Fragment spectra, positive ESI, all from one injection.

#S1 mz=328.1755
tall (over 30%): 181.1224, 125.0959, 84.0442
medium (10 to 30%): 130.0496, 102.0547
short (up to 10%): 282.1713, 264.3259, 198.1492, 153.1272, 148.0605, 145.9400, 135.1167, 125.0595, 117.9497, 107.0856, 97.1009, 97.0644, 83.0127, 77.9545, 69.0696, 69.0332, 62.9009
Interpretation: C16H26NO6+; most likely C16H25NO6 as [M+H]+. No structure assigned. Class: Carboxylic acids and derivatives. Elutes at 6.5 min.
Chance of each structure for C16H25NO6 [M+H]+: CCCCC=C(C)C(=O)C(C)C(=O)NC(CCC(=O)O)C(=O)O (in silico), p=0.13; none of these, p=0.87
Annotated peaks: 69.0696 = C5H9+; 84.0442 = C4H6NO+; 97.1009 = C7H13+; 102.0547 = C4H8NO2+; 107.0856 = C8H11+; 125.0595 = C7H9O2+; 125.0959 = C8H13O+; 130.0496 = C5H8NO3+ (loss of C11H18O3); 148.0605 = C5H10NO4+ (loss of C11H16O2); 153.1272 = C10H17O+ (loss of C6H9NO5); 181.1224 = C11H17O2+ (loss of C5H9NO4); 198.1492 = C11H20NO2+ (loss of C5H6O4)

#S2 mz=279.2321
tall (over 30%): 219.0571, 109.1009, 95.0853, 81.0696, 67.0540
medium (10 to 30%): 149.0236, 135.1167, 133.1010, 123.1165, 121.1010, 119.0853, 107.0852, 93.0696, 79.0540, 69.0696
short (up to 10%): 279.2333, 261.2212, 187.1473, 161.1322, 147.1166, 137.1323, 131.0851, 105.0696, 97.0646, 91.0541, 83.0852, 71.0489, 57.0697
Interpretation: Ion formula C18H31O2+; adduct and structure open. Elutes at 6.9 min.
Annotated peaks: 57.0697 = C4H9+; 67.0540 = C5H7+; 69.0696 = C5H9+; 71.0489 = C4H7O+; 79.0540 = C6H7+; 81.0696 = C6H9+ (loss of C12H22O2); 83.0852 = C6H11+ (loss of C12H20O2); 91.0541 = C7H7+ (loss of C11H24O2); 93.0696 = C7H9+ (loss of C11H22O2); 95.0853 = C7H11+ (loss of C11H20O2); 97.0646 = C6H9O+ (loss of C12H22O); 105.0696 = C8H9+ (loss of C10H22O2); 107.0852 = C8H11+ (loss of C10H20O2); 109.1009 = C8H13+ (loss of C10H18O2); 119.0853 = C9H11+ (loss of C9H20O2); 121.1010 = C9H13+ (loss of C9H18O2); 123.1165 = C9H15+ (loss of C9H16O2); 131.0851 = C10H11+ (loss of C8H20O2); 133.1010 = C10H13+ (loss of C8H18O2); 135.1167 = C10H15+ (loss of C8H16O2); 137.1323 = C10H17+ (loss of C8H14O2); 147.1166 = C11H15+ (loss of C7H16O2); 161.1322 = C12H17+ (loss of C6H14O2); 261.2212 = C18H29O+ (loss of H2O); 279.2333 = precursor

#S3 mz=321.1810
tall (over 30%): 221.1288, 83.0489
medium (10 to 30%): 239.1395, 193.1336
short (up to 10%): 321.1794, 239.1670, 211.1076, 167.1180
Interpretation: C17H25N2O4+; most likely C17H24N2O4 as [M+H]+. No structure assigned. Elutes at 6.9 min.
Annotated peaks: 83.0489 = C5H7O+; 193.1336 = C11H17N2O+ (loss of C6H8O3); 211.1076 = C10H15N2O3+ (loss of C7H10O); 221.1288 = C12H17N2O2+ (loss of C5H8O2); 239.1395 = C12H19N2O3+ (loss of C5H6O); 321.1794 = precursor

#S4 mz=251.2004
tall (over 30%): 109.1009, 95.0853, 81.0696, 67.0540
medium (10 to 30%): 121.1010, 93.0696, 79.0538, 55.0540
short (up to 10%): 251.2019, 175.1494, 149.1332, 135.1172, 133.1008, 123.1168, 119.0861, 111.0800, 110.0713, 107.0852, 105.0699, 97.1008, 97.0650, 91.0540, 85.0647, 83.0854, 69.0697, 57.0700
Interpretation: Ion formula C16H27O2+; adduct and structure open. Elutes at 6.9 min.
Annotated peaks: 55.0540 = C4H7+ (loss of C12H20O2); 67.0540 = C5H7+ (loss of C11H20O2); 69.0697 = C5H9+ (loss of C11H18O2); 79.0538 = C6H7+ (loss of C10H20O2); 81.0696 = C6H9+ (loss of C10H18O2); 83.0854 = C6H11+ (loss of C10H16O2); 91.0540 = C7H7+ (loss of C9H20O2); 93.0696 = C7H9+ (loss of C9H18O2); 95.0853 = C7H11+ (loss of C9H16O2); 97.0650 = C6H9O+ (loss of C10H18O); 105.0699 = C8H9+ (loss of C8H18O2); 107.0852 = C8H11+ (loss of C8H16O2); 109.1009 = C8H13+ (loss of C8H14O2); 111.0800 = C7H11O+ (loss of C9H16O); 119.0861 = C9H11+ (loss of C7H16O2); 121.1010 = C9H13+ (loss of C7H14O2); 123.1168 = C9H15+ (loss of C7H12O2); 133.1008 = C10H13+ (loss of C6H14O2); 135.1172 = C10H15+ (loss of C6H12O2); 251.2019 = precursor

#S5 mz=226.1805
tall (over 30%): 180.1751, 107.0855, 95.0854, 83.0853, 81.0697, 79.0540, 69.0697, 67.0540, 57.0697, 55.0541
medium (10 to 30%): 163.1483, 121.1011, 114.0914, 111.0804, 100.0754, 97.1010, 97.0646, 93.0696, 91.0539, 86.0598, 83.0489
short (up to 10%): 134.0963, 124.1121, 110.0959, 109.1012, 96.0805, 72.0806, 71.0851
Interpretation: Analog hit: FA 13:1;O2 | [M+H-H2O]+ | delta -0.9840 | +HN -O. That gives C13H24NO2+. Likely change: O replaced by NH (such as acid to amide). The scaffold is a hypothesis. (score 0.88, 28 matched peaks). Elutes at 6.9 min.
Annotated peaks: 55.0541 = C4H7+ (loss of C9H17NO2); 57.0697 = C4H9+ (loss of C9H15NO2); 67.0540 = C5H7+ (loss of C8H17NO2); 69.0697 = C5H9+ (loss of C8H15NO2); 71.0851 = C5H11+ (loss of C8H13NO2); 72.0806 = C4H10N+ (loss of C9H14O2); 79.0540 = C6H7+ (loss of C7H17NO2); 81.0697 = C6H9+ (loss of C7H15NO2); 83.0489 = C5H7O+ (loss of C8H17NO); 83.0853 = C6H11+ (loss of C7H13NO2); 93.0696 = C7H9+ (loss of C6H15NO2); 95.0854 = C7H11+ (loss of C6H13NO2); 96.0805 = C6H10N+ (loss of C7H14O2); 97.0646 = C6H9O+ (loss of C7H15NO); 97.1010 = C7H13+ (loss of C6H11NO2); 100.0754 = C5H10NO+ (loss of C8H14O); 107.0855 = C8H11+ (loss of C5H13NO2); 109.1012 = C8H13+ (loss of C5H11NO2); 110.0959 = C7H12N+ (loss of C6H12O2); 111.0804 = C7H11O+ (loss of C6H13NO); 114.0914 = C6H12NO+ (loss of C7H12O); 121.1011 = C9H13+ (loss of C4H11NO2); 124.1121 = C8H14N+ (loss of C5H10O2); 163.1483 = C12H19+ (loss of CH5NO2); 180.1751 = C12H22N+ (loss of CH2O2)

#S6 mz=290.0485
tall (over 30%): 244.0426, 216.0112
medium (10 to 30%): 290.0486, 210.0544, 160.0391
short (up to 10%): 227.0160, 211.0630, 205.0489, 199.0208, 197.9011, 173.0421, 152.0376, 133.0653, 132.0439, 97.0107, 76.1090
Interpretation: C14H12NO4S+; most likely C14H11NO4S as [M+H]+. No structure assigned. Elutes at 7.1 min.
Annotated peaks: 132.0439 = C8H6NO+ (loss of C6H6O3S); 160.0391 = C9H6NO2+ (loss of C5H6O2S); 210.0544 = C13H8NO2+ (loss of CH4O2S); 216.0112 = C11H6NO2S+ (loss of C3H6O2); 227.0160 = C13H7O2S+ (loss of CH5NO2); 244.0426 = C13H10NO2S+ (loss of CH2O2); 290.0486 = precursor

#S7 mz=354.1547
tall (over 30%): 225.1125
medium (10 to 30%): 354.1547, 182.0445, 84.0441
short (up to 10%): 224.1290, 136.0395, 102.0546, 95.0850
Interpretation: Precursor ion composition C17H24NO7+; no structure assigned. Elutes at 7.3 min.
Annotated peaks: 95.0850 = C7H11+; 182.0445 = C8H8NO4+ (loss of C9H16O3); 225.1125 = C12H17O4+ (loss of C5H7NO3); 354.1547 = precursor

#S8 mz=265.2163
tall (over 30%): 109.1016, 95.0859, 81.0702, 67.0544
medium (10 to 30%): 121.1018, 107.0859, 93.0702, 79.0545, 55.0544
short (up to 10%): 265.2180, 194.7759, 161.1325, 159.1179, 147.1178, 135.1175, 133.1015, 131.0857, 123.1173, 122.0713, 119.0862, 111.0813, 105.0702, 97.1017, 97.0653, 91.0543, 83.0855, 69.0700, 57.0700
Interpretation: Ion formula C17H29O2+; adduct and structure open. Class: Fatty Acyls. Elutes at 7.4 min.
Annotated peaks: 55.0544 = C4H7+; 67.0544 = C5H7+ (loss of C12H22O2); 69.0700 = C5H9+ (loss of C12H20O2); 79.0545 = C6H7+ (loss of C11H22O2); 81.0702 = C6H9+ (loss of C11H20O2); 83.0855 = C6H11+ (loss of C11H18O2); 91.0543 = C7H7+ (loss of C10H22O2); 93.0702 = C7H9+ (loss of C10H20O2); 95.0859 = C7H11+ (loss of C10H18O2); 97.1017 = C7H13+ (loss of C10H16O2); 105.0702 = C8H9+ (loss of C9H20O2); 107.0859 = C8H11+ (loss of C9H18O2); 109.1016 = C8H13+ (loss of C9H16O2); 119.0862 = C9H11+ (loss of C8H18O2); 121.1018 = C9H13+ (loss of C8H16O2); 123.1173 = C9H15+ (loss of C8H14O2); 133.1015 = C10H13+ (loss of C7H16O2); 135.1175 = C10H15+ (loss of C7H14O2); 265.2180 = precursor

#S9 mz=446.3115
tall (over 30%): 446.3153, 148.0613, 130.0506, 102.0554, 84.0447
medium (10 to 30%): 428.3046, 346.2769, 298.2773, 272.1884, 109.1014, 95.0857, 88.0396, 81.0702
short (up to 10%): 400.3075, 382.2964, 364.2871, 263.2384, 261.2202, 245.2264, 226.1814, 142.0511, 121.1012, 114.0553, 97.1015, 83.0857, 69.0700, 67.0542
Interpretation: C23H44NO7+; most likely C23H43NO7 as [M+H]+. No structure assigned. Class: Carboxylic acids and derivatives. Elutes at 7.5 min.
Chance of each structure for C23H43NO7 [M+H]+: CCCCCCCCC(O)C(O)CCCCCCCC(=O)NC(CCC(=O)O)C(=O)O (in silico), p=0.06; O=C(O)CCC(NC(=O)CC(O)CCCCCCCCCCCCCCCO)C(=O)O (in silico), p=0.05; CCCCCC(OC(=O)CCC(N)C(=O)O)C(O)CCCCCCCCCCC(=O)O, p=0.05; none of these, p=0.84
Annotated peaks: 67.0542 = C5H7+; 69.0700 = C5H9+; 81.0702 = C6H9+; 83.0857 = C6H11+; 84.0447 = C4H6NO+; 88.0396 = C3H6NO2+; 95.0857 = C7H11+; 97.1015 = C7H13+; 102.0554 = C4H8NO2+; 109.1014 = C8H13+; 114.0553 = C5H8NO2+; 121.1012 = C9H13+; 130.0506 = C5H8NO3+; 245.2264 = C18H29+; 446.3153 = precursor

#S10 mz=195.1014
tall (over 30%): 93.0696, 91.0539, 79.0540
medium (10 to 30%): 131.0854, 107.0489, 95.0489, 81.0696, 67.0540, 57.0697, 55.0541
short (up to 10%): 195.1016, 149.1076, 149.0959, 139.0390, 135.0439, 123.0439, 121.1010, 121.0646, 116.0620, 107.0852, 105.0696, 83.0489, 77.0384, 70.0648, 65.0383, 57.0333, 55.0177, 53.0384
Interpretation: Ion formula C11H15O3+; adduct and structure open. Elutes at 7.6 min.
Annotated peaks: 53.0384 = C4H5+ (loss of C7H10O3); 55.0541 = C4H7+ (loss of C7H8O3); 57.0697 = C4H9+ (loss of C7H6O3); 65.0383 = C5H5+ (loss of C6H10O3); 67.0540 = C5H7+ (loss of C6H8O3); 77.0384 = C6H5+ (loss of C5H10O3); 79.0540 = C6H7+ (loss of C5H8O3); 81.0696 = C6H9+ (loss of C5H6O3); 83.0489 = C5H7O+ (loss of C6H8O2); 91.0539 = C7H7+ (loss of C4H8O3); 93.0696 = C7H9+ (loss of C4H6O3); 95.0489 = C6H7O+ (loss of C5H8O2); 105.0696 = C8H9+ (loss of C3H6O3); 107.0489 = C7H7O+ (loss of C4H8O2); 121.0646 = C8H9O+ (loss of C3H6O2); 121.1010 = C9H13+ (loss of C2H2O3); 131.0854 = C10H11+ (loss of CH2O2 + H2O); 135.0439 = C8H7O2+ (loss of C3H8O); 139.0390 = C7H7O3+ (loss of C4H8); 149.0959 = C10H13O+ (loss of CH2O2); 195.1016 = precursor

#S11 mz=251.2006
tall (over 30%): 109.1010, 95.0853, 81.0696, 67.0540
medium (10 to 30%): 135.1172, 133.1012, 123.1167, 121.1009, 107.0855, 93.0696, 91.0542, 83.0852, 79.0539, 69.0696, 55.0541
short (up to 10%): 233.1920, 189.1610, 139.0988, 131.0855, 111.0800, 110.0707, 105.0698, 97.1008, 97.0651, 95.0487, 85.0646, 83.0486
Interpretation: Ion formula C16H27O2+; adduct and structure open. Class: Fatty Acyls. Elutes at 7.7 min.
Annotated peaks: 55.0541 = C4H7+ (loss of C12H20O2); 67.0540 = C5H7+ (loss of C11H20O2); 69.0696 = C5H9+ (loss of C11H18O2); 79.0539 = C6H7+ (loss of C10H20O2); 81.0696 = C6H9+ (loss of C10H18O2); 83.0486 = C5H7O+ (loss of C11H20O); 83.0852 = C6H11+ (loss of C10H16O2); 85.0646 = C5H9O+ (loss of C11H18O); 91.0542 = C7H7+ (loss of C9H20O2); 93.0696 = C7H9+ (loss of C9H18O2); 95.0487 = C6H7O+ (loss of C10H20O); 95.0853 = C7H11+ (loss of C9H16O2); 97.0651 = C6H9O+ (loss of C10H18O); 97.1008 = C7H13+ (loss of C9H14O2); 105.0698 = C8H9+ (loss of C8H18O2); 107.0855 = C8H11+ (loss of C8H16O2); 109.1010 = C8H13+ (loss of C8H14O2); 111.0800 = C7H11O+ (loss of C9H16O); 121.1009 = C9H13+ (loss of C7H14O2); 123.1167 = C9H15+ (loss of C7H12O2); 131.0855 = C10H11+ (loss of C6H16O2); 133.1012 = C10H13+ (loss of C6H14O2); 135.1172 = C10H15+ (loss of C6H12O2)

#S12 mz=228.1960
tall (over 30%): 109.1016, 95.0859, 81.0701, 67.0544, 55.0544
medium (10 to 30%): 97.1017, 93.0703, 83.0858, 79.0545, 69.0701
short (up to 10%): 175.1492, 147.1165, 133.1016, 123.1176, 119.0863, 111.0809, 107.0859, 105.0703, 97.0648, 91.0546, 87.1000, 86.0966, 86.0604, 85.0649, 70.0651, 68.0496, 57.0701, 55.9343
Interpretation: Ion formula C13H26NO2+; adduct and structure open. Elutes at 7.8 min.
Annotated peaks: 55.0544 = C4H7+ (loss of C9H19NO2); 57.0701 = C4H9+ (loss of C9H17NO2); 67.0544 = C5H7+ (loss of C8H19NO2); 69.0701 = C5H9+ (loss of C8H17NO2); 79.0545 = C6H7+ (loss of C7H19NO2); 81.0701 = C6H9+ (loss of C7H17NO2); 83.0858 = C6H11+ (loss of C7H15NO2); 85.0649 = C5H9O+ (loss of C8H17NO); 86.0604 = C4H8NO+ (loss of C9H18O); 86.0966 = C5H12N+ (loss of C8H14O2); 91.0546 = C7H7+ (loss of C6H19NO2); 93.0703 = C7H9+ (loss of C6H17NO2); 95.0859 = C7H11+ (loss of C6H15NO2); 97.0648 = C6H9O+ (loss of C7H17NO); 97.1017 = C7H13+ (loss of C6H13NO2); 105.0703 = C8H9+ (loss of C5H17NO2); 107.0859 = C8H11+ (loss of C5H15NO2); 109.1016 = C8H13+ (loss of C5H13NO2); 119.0863 = C9H11+ (loss of C4H15NO2); 123.1176 = C9H15+ (loss of C4H11NO2); 133.1016 = C10H13+ (loss of C3H13NO2); 147.1165 = C11H15+ (loss of C2H11NO2)

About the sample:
Sample origin: Amycolatopsis japonicum
Instrument: Orbitrap ID-X
Study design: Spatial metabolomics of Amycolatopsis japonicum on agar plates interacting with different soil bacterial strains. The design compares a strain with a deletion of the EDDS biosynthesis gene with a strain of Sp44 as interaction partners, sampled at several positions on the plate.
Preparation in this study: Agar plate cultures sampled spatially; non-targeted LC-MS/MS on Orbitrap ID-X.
Genotype: EDDS gene deletion mutant
Setting: agar plate
Project: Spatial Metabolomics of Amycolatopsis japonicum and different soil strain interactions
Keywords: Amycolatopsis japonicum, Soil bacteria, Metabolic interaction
